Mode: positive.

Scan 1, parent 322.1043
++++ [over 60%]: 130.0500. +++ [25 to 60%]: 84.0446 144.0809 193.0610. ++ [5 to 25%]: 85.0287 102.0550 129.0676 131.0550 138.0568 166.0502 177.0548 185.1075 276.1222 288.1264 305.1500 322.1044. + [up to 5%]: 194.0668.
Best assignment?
The ion is C14H16N3O6+. Estimated probability 1.00. tR 1.4 min.

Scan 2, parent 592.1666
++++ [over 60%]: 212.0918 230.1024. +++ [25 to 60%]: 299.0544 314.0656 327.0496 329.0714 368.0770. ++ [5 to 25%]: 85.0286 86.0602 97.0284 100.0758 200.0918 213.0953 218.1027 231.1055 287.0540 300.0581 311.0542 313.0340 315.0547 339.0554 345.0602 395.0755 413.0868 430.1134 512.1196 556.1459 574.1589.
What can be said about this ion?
The ion is C27H30NO14+. Estimated probability 0.95. tR 2.3 min.

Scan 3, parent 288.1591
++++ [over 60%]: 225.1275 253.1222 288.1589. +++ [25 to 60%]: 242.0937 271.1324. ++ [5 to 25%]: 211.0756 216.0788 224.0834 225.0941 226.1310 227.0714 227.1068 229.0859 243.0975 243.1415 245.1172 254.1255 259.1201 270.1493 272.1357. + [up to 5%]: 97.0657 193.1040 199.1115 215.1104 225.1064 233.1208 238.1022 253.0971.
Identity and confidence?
Tentative composition C17H22NO3+. Estimated probability 0.80. tR 2.6 min.

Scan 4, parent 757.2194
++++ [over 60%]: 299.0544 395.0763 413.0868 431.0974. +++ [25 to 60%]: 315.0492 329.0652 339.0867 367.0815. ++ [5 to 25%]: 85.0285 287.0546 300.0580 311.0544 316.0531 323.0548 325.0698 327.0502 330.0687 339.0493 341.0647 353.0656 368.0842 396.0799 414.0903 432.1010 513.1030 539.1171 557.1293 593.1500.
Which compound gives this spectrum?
The ion is C33H41O20+. Estimated probability 1.00. tR 2.6 min.

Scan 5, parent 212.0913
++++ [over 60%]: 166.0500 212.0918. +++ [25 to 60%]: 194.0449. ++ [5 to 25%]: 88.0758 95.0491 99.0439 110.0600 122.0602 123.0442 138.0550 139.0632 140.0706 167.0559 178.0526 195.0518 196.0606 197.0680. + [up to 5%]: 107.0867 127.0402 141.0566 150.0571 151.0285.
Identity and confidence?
The ion is C10H14NO4+. Estimated probability 0.99. tR 1.9 min.

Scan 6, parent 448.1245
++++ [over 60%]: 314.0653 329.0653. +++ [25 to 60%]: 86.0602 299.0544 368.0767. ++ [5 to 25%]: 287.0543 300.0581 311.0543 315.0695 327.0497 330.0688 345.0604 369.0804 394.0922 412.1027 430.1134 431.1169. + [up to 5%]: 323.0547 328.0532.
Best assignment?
Likely formula C21H21NO10 ([M+H]+, ion C21H22NO10+). Estimated probability 0.98. tR 2.2 min.

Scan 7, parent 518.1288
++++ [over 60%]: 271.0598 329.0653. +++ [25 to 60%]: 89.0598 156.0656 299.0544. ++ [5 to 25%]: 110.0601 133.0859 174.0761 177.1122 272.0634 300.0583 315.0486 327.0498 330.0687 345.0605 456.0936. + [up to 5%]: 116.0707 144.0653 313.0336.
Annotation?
Likely formula C24H23NO12 ([M+H]+, ion C24H24NO12+). Estimated probability 0.97. tR 2.3 min.

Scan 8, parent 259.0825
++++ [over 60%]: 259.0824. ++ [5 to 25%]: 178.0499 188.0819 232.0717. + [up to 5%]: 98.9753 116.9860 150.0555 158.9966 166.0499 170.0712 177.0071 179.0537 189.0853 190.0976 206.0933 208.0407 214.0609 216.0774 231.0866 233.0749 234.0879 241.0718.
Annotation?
Likely formula C12H10N4O3 ([M+H]+, ion C12H11N4O3+). Estimated probability 0.92. tR 1.9 min.
Candidates for C12H10N4O3 [M+H]+, with the chance of each: 8-methoxy-7-methyl-1H-benzo[g]pteridine-2,4-dione, COc1cc2nc3[nH]c(=O)[nH]c(=O)c3nc2cc1C, p=0.09; 11-hydroxylumichrome, Cc1cc2nc3[nH]c(=O)[nH]c(=O)c3nc2cc1CO, p=0.07; other, p=0.84

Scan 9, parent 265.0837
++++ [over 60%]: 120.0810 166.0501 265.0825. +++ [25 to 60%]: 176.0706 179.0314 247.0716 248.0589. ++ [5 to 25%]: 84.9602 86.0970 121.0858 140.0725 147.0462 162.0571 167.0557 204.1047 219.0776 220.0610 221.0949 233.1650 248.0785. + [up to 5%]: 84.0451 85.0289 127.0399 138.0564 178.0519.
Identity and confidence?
The ion is C12H13N2O5+. Estimated probability 1.00. tR 1.6 min.

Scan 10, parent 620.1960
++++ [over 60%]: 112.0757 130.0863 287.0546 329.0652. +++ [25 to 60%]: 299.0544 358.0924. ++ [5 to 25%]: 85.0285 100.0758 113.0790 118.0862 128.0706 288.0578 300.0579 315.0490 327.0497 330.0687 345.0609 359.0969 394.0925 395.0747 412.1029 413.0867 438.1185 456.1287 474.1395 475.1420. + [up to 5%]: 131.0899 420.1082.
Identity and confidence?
Likely formula C29H33NO14 ([M+H]+, ion C29H34NO14+). Estimated probability 0.91. tR 2.2 min.

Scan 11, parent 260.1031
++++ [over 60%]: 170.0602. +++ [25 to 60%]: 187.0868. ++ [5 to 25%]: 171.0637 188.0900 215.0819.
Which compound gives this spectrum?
Likely formula C13H13N3O3 ([M+H]+, ion C13H14N3O3+). Estimated probability 0.86. tR 1.4 min.

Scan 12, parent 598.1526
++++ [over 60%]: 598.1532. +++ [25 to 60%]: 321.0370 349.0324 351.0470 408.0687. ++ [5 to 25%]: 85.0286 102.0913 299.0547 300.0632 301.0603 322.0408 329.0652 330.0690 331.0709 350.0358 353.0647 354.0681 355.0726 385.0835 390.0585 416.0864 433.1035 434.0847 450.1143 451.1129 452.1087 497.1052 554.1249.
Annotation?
Likely formula C27H29NO13 ([M+Na]+, ion C27H29NNaO13+). Estimated probability 0.90. tR 2.3 min.

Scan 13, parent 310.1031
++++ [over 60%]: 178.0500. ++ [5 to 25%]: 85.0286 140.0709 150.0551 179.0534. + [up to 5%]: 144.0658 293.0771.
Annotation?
The ion is C13H16N3O6+. Estimated probability 0.98. tR 1.6 min.

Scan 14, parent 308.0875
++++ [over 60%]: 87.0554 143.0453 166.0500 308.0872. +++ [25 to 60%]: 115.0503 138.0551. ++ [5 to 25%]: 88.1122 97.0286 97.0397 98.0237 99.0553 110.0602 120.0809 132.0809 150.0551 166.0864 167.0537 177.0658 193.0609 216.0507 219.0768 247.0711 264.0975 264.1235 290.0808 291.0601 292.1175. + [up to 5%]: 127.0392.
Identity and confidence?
The ion is C13H14N3O6+. Estimated probability 1.00. tR 0.5 min.

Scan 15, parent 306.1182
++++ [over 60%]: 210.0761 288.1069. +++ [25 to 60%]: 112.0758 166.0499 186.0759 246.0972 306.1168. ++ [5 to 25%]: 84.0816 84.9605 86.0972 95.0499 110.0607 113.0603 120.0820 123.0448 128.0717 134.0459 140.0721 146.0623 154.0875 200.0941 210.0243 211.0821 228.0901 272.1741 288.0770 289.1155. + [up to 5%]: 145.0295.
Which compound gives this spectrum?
Tentative composition C12H20NO8+. Estimated probability 0.76. tR 1.6 min.

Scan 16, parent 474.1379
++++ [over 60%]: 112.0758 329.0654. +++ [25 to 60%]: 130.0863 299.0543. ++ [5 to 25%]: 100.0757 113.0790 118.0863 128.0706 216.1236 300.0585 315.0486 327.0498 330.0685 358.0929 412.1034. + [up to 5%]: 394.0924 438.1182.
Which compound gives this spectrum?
Likely formula C23H23NO10 ([M+H]+, ion C23H24NO10+). Estimated probability 0.94. tR 2.3 min.

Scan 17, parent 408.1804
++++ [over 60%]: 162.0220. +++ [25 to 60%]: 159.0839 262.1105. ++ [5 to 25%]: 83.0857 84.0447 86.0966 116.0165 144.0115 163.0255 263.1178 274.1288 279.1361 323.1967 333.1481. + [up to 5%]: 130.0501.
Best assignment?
Likely formula C16H29N3O7S ([M+H]+, ion C16H30N3O7S+). Estimated probability 0.97. tR 1.9 min.
Candidates for C16H29N3O7S [M+H]+, with the chance of each: CCCC(CCO)SCC(NC(=O)CCC(N)C(=O)O)C(=O)NCC(=O)O, p=0.30; other, p=0.70

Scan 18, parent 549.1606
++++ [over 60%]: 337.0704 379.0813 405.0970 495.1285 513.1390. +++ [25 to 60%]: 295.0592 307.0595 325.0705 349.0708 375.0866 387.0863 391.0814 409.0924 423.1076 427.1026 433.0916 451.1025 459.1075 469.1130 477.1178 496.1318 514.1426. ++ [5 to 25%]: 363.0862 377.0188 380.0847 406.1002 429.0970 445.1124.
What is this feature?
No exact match. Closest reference: Isoviolanthin, CC1OC(c2c(O)c(C3OC(CO)C(O)C(O)C3O)c3oc(-c4ccc(O)cc4)cc(=O)c3c2O)C(O)C(O)C1O ([M+H]+ 579.1708), shifted by -30.0106 (-CH2O). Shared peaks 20, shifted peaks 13. Likely C26H28O13, observed as [M+H]+. The scaffold is a hypothesis. tR 2.6 min.

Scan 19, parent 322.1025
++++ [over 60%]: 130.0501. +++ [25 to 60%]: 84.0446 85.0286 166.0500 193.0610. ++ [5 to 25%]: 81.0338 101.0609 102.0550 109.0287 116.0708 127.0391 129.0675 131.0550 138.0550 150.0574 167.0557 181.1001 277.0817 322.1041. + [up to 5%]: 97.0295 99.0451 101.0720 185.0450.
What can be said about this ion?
The ion is C14H16N3O6+. Estimated probability 1.00. tR 0.8 min.

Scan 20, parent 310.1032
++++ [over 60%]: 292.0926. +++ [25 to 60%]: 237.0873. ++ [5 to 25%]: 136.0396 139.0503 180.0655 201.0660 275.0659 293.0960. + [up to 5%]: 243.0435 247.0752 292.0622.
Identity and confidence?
Formula C13H15N3O6 ([M+H]+), rings plus double bonds: 8. No structure assigned. tR 0.9 min.

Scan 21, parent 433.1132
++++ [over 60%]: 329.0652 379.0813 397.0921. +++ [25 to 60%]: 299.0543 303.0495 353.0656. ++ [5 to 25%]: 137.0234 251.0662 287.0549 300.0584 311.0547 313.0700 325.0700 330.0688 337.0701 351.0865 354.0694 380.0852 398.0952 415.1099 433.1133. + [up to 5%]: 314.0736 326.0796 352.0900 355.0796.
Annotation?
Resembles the [M+H-H2O]+ spectrum of a known compound (O=C1c2c(O)cc(O)cc2OC(c2ccc(O)c(OC3OC(CO)C(O)C(O)C3O)c2)C1O, m/z 449.1078); the precursor differs by -O. (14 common, 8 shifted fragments) That gives C21H21O10+. Treat the relationship as a lead only. tR 2.7 min.

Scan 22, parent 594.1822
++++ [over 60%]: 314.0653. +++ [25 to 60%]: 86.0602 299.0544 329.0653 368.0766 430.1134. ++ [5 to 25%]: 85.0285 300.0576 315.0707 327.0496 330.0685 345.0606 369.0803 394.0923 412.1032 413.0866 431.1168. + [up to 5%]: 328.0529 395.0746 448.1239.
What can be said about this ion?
The ion is C27H32NO14+. Estimated probability 0.96. tR 2.2 min.

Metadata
Organism or sample type: Zea mays
Mass spectrometer: Q-Exactive
Preparation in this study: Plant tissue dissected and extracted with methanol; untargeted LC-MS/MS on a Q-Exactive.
Extract: methanol
Material: corn plant tissue
Treatment: untreated control
Dataset: Corn-Bacillus Interaction V
